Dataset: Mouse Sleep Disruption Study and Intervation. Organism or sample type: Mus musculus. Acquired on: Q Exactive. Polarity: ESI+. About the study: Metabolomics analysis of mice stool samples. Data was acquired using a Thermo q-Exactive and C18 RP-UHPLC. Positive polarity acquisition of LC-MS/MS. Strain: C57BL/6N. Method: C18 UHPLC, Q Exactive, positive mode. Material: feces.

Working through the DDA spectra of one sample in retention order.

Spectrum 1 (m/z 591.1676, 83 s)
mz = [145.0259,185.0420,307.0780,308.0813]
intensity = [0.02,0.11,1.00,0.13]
ann = ["","C6H10NaO5+","C13H16NaO7+",""]
ID: Ion formula C26H32NaO14+; adduct and structure open.

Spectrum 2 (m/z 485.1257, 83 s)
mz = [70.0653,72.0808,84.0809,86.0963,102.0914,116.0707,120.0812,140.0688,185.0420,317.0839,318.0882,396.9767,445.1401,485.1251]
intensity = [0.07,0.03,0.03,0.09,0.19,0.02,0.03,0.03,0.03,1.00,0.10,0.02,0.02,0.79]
ann = ["","","","","","","","","","C11H18NaO9+ (loss of C8H8O4)","","","","C19H26NaO13+ (precursor)"]
ID: Likely formula C19H26O13 ([M+Na]+, ion C19H26NaO13+). Another ion of the same compound would help confirm this.

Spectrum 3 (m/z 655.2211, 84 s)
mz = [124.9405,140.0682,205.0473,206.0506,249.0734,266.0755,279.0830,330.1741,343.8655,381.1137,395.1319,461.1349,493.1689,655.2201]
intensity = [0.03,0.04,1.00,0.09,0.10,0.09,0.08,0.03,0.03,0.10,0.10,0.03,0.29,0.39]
ann = ["","","C9H10NaO4+","","C11H14NaO5+","","C12H16NaO6+","","","C16H22NaO9+","","","C22H30NaO11+ (loss of C6H10O5)","C28H40NaO16+ (precursor)"]
ID: Likely formula C28H40O16 ([M+Na]+, ion C28H40NaO16+).

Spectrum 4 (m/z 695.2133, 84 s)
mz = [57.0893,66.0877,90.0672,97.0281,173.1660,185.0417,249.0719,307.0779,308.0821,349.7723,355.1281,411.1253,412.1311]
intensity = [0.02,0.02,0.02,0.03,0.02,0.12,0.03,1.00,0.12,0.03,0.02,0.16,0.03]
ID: Not annotated.

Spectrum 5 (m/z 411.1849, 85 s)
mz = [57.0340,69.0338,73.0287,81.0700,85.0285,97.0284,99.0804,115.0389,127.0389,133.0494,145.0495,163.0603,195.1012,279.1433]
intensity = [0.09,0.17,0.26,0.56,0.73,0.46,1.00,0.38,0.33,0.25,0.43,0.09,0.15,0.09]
ann = ["C3H5O+","C4H5O+","C3H5O2+","C6H9+","C4H5O2+","C5H5O2+","C6H11O+","C5H7O3+","C6H7O3+","C5H9O4+","C6H9O4+","C6H11O5+","C11H15O3+","C12H23O7+ (loss of C5H8O4)"]
ID: Ion formula C17H31O11+; adduct and structure open.
